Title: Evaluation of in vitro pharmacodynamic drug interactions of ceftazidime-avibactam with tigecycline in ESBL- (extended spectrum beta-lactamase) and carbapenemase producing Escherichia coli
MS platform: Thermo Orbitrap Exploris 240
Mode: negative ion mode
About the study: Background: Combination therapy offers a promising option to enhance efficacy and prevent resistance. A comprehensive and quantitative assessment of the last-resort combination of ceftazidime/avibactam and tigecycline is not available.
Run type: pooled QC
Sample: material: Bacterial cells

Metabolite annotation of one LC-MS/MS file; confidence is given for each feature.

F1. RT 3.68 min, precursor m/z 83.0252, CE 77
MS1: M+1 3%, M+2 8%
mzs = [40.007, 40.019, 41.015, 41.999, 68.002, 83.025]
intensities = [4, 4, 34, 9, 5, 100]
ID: Ion formula C3H3N2O-; adduct and structure open. Confidence 1.00.
Peak formulas, by exact mass: 40.019 = C2H2N- (loss of HNCO) | 41.999 = CNO- (loss of C2H3N) | 68.002 = C2N2O-• | 83.025 = precursor

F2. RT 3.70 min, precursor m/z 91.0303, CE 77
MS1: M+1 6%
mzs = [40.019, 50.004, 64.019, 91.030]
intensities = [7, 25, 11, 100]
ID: Ion formula C5H3N2-; adduct and structure open. Confidence 1.00.
Peak formulas, by exact mass: 50.004 = C3N- (loss of C2H3N) | 64.019 = C4H2N- (loss of HCN) | 91.030 = precursor

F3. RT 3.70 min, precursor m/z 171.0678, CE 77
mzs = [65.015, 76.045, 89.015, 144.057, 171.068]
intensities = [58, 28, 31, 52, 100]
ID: Ion formula C9H7N4-; adduct and structure open. Confidence 0.99.
Peak formulas, by exact mass: 65.015 = C3HN2- | 144.057 = C8H6N3- (loss of HCN) | 171.068 = precursor

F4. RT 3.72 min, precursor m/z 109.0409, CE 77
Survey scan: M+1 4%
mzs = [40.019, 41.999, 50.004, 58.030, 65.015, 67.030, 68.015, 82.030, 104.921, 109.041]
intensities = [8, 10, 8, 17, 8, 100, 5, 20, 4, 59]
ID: Ion C5H5N2O-, likely [M-H]- of C5H6N2O; structure open. Confidence 0.99.
Peak formulas, by exact mass: 40.019 = C2H2N- (loss of C3H3NO) | 41.999 = CNO- (loss of C4H5N) | 50.004 = C3N- (loss of C2H5NO) | 65.015 = C3HN2- (loss of C2H4O) | 67.030 = C3H3N2- (loss of C2H2O) | 68.015 = C3H2NO- (loss of C2H3N) | 82.030 = C4H4NO- (loss of HCN) | 109.041 = precursor
Chance of each structure for C5H6N2O [M-H]-: 0.31 N-[(Z)-2-cyanoethenyl]acetamide, CC(=O)NC=CC#N | 0.08 N-(1-cyanoethenyl)acetamide, C=C(C#N)NC(C)=O | 0.61 something else

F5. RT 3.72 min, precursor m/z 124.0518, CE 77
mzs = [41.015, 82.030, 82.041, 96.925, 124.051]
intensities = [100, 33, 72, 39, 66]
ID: Ion formula C5H6N3O-; adduct and structure open. Confidence 1.00.
Peak formulas, by exact mass: 82.030 = C4H4NO- (loss of CH2N2) | 82.041 = C3H4N3- (loss of C2H2O) | 124.051 = precursor

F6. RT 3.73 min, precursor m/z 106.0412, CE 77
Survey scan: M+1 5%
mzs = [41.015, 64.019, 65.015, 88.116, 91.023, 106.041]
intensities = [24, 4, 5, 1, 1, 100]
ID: Ion formula C5H4N3-; adduct and structure open. Confidence 1.00.
Peak formulas, by exact mass: 64.019 = C4H2N- (loss of CH2N2) | 65.015 = C3HN2- (loss of C2H3N) | 106.041 = precursor

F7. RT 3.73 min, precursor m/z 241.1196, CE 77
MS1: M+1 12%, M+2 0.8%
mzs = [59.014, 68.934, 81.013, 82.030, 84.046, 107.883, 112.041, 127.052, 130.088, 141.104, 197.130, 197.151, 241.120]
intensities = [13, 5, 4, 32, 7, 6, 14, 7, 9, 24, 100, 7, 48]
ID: Ion C11H17N2O4-, likely [M-H]- of C11H18N2O4; structure open. Class: Carboxylic acids and derivatives. Confidence 0.98.
Peak formulas, by exact mass: 59.014 = C2H3O2- | 82.030 = C4H4NO- | 84.046 = C4H6NO- | 112.041 = C5H6NO2- | 127.052 = C5H7N2O2- | 130.088 = C6H12NO2- | 141.104 = C7H13N2O- | 197.130 = C10H17N2O2- (loss of CO2) | 241.120 = precursor
Chance of each structure for C11H18N2O4 [M-H]-: 0.41 Pyroglutamylleucine, CC(C)CC(NC(=O)C1CCC(=O)N1)C(=O)O | 0.28 PyroglutamylIsoleucine, CCC(C)C(NC(=O)C1CCC(=O)N1)C(=O)O | 0.05 2-[(5-oxopyrrolidine-2-carbonyl)amino]hexanoic acid, CCCCC(NC(=O)C1CCC(=O)N1)C(=O)O | 0.26 something else

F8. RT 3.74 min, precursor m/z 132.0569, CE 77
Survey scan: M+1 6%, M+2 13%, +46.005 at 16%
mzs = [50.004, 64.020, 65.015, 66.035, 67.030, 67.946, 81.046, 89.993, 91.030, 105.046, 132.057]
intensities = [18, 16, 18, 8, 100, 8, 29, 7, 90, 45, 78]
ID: Ion C7H6N3-, likely [M-H]- of C7H7N3; structure open. Confidence 0.99.
Peak formulas, by exact mass: 50.004 = C3N- (loss of C4H6N2) | 64.020 = C4H2N- (loss of C3H4N2) | 65.015 = C3HN2- (loss of C4H5N) | 66.035 = C4H4N- (loss of C3H2N2) | 67.030 = C3H3N2- (loss of C4H3N) | 91.030 = C5H3N2- (loss of C2H3N) | 105.046 = C6H5N2- (loss of HCN) | 132.057 = precursor
Chance of each structure for C7H7N3 [M-H]-: 0.09 imidazo[1,2-a]pyridin-5-amine, Nc1cccc2nccn12 | 0.08 1-(1H-pyrrol-2-yl)imidazole, c1c[nH]c(-n2ccnc2)c1 | 0.03 1-(1H-pyrrol-3-yl)imidazole, c1cn(-c2cc[nH]c2)cn1 | 0.80 something else

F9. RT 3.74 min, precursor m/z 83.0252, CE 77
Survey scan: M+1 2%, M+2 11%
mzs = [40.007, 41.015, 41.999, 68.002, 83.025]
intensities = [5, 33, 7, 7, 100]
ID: Ion C3H3N2O-, likely [M-H]- of C3H4N2O; structure open. Confidence 0.98.
Peak formulas, by exact mass: 41.999 = CNO- (loss of C2H3N) | 68.002 = C2N2O-• | 83.025 = precursor
Chance of each structure for C3H4N2O [M-H]-: 0.43 N-cyanoacetamide, CC(=O)NC#N | 0.57 something else

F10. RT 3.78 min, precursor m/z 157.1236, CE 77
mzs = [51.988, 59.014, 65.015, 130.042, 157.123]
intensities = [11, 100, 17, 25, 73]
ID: Ion C9H17O2-, likely [M-H]- of C9H18O2; structure open. Confidence 0.99.
Peak formulas, by exact mass: 59.014 = C2H3O2- (loss of C7H14) | 157.123 = precursor
Chance of each structure for C9H18O2 [M-H]-: 0.10 3,5,5-trimethyl-hexanoic acid, CC(CC(=O)O)CC(C)(C)C | 0.90 something else

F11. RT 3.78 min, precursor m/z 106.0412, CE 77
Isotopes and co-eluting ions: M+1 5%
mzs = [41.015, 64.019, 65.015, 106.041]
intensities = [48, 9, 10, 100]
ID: Ion C5H4N3-, likely [M-H]- of C5H5N3; structure open. Confidence 0.90.
Peak formulas, by exact mass: 64.019 = C4H2N- (loss of CH2N2) | 65.015 = C3HN2- (loss of C2H3N) | 106.041 = precursor
Chance of each structure for C5H5N3 [M-H]-: 0.11 5-ethynyl-1H-imidazol-2-amine, C#Cc1cnc(N)[nH]1 | 0.04 CC(CC#N)=NC#N (in silico) | 0.85 something else

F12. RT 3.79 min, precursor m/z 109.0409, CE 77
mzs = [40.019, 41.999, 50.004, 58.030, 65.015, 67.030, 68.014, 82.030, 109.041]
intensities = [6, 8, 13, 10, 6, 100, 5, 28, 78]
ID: Ion C5H5N2O-, likely [M-H]- of C5H6N2O; structure open. Confidence 0.99.
Peak formulas, by exact mass: 40.019 = C2H2N- (loss of C3H3NO) | 41.999 = CNO- (loss of C4H5N) | 50.004 = C3N- (loss of C2H5NO) | 65.015 = C3HN2- (loss of C2H4O) | 67.030 = C3H3N2- (loss of C2H2O) | 68.014 = C3H2NO- (loss of C2H3N) | 82.030 = C4H4NO- (loss of HCN) | 109.041 = precursor
Chance of each structure for C5H6N2O [M-H]-: 0.31 N-[(Z)-2-cyanoethenyl]acetamide, CC(=O)NC=CC#N | 0.08 N-(1-cyanoethenyl)acetamide, C=C(C#N)NC(C)=O | 0.61 something else

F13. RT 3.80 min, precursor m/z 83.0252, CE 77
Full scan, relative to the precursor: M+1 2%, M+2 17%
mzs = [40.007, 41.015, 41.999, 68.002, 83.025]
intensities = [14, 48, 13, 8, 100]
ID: Ion C3H3N2O-, likely [M-H]- of C3H4N2O; structure open. Confidence 0.98.
Peak formulas, by exact mass: 41.999 = CNO- (loss of C2H3N) | 68.002 = C2N2O-• | 83.025 = precursor
Chance of each structure for C3H4N2O [M-H]-: 0.43 N-cyanoacetamide, CC(=O)NC#N | 0.57 something else

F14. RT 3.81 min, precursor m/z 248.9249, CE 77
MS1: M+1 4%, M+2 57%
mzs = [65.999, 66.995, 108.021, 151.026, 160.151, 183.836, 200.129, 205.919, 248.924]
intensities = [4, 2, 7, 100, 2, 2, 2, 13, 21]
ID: Unknown.

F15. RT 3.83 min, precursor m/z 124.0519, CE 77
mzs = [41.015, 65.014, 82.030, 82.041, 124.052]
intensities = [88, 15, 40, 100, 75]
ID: Ion formula C5H6N3O-; adduct and structure open. Confidence 1.00.
Peak formulas, by exact mass: 65.014 = C3HN2- (loss of C2H5NO) | 82.030 = C4H4NO- (loss of CH2N2) | 82.041 = C3H4N3- (loss of C2H2O) | 124.052 = precursor

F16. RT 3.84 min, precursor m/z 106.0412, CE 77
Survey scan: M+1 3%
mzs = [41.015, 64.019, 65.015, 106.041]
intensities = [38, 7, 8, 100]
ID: Ion C5H4N3-, likely [M-H]- of C5H5N3; structure open. Confidence 0.90.
Peak formulas, by exact mass: 64.019 = C4H2N- (loss of CH2N2) | 65.015 = C3HN2- (loss of C2H3N) | 106.041 = precursor
Chance of each structure for C5H5N3 [M-H]-: 0.11 5-ethynyl-1H-imidazol-2-amine, C#Cc1cnc(N)[nH]1 | 0.04 CC(CC#N)=NC#N (in silico) | 0.85 something else

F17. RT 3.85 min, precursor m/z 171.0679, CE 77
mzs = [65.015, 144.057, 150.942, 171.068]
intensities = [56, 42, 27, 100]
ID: Ion formula C9H7N4-; adduct and structure open. Confidence 0.98.
Peak formulas, by exact mass: 65.015 = C3HN2- | 144.057 = C8H6N3- (loss of HCN) | 171.068 = precursor

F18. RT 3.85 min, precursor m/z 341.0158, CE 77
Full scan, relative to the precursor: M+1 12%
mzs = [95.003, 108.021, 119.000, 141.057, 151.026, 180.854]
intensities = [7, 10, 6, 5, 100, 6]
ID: No annotation.

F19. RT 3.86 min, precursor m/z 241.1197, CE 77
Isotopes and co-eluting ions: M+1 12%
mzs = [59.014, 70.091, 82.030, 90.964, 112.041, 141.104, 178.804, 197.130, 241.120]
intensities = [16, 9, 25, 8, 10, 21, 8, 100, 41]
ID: Ion C11H17N2O4-, likely [M-H]- of C11H18N2O4; structure open. Confidence 0.96.
Peak formulas, by exact mass: 59.014 = C2H3O2- | 82.030 = C4H4NO- | 112.041 = C5H6NO2- | 141.104 = C7H13N2O- | 197.130 = C10H17N2O2- (loss of CO2) | 241.120 = precursor
Chance of each structure for C11H18N2O4 [M-H]-: 0.41 Pyroglutamylleucine, CC(C)CC(NC(=O)C1CCC(=O)N1)C(=O)O | 0.28 PyroglutamylIsoleucine, CCC(C)C(NC(=O)C1CCC(=O)N1)C(=O)O | 0.05 2-[(5-oxopyrrolidine-2-carbonyl)amino]hexanoic acid, CCCCC(NC(=O)C1CCC(=O)N1)C(=O)O | 0.26 something else

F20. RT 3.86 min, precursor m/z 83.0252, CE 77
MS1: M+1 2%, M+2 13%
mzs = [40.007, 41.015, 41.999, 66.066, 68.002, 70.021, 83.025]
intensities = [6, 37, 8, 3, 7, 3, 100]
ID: Ion formula C3H3N2O-; adduct and structure open. Confidence 1.00.
Peak formulas, by exact mass: 41.999 = CNO- (loss of C2H3N) | 68.002 = C2N2O-• | 83.025 = precursor

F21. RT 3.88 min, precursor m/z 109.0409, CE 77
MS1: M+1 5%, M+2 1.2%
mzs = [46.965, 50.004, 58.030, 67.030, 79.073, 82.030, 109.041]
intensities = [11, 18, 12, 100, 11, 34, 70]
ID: Ion C5H5N2O-, likely [M-H]- of C5H6N2O; structure open. Confidence 0.99.
Peak formulas, by exact mass: 50.004 = C3N- (loss of C2H5NO) | 67.030 = C3H3N2- (loss of C2H2O) | 82.030 = C4H4NO- (loss of HCN) | 109.041 = precursor
Chance of each structure for C5H6N2O [M-H]-: 0.36 N-[(Z)-2-cyanoethenyl]acetamide, CC(=O)NC=CC#N | 0.12 N-(1-cyanoethenyl)acetamide, C=C(C#N)NC(C)=O | 0.04 1-Acetylimidazole, CC(=O)n1ccnc1 | 0.48 something else

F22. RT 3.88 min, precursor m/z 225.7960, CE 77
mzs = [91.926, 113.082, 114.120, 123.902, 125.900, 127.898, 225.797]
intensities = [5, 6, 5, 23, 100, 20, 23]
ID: Not annotated.
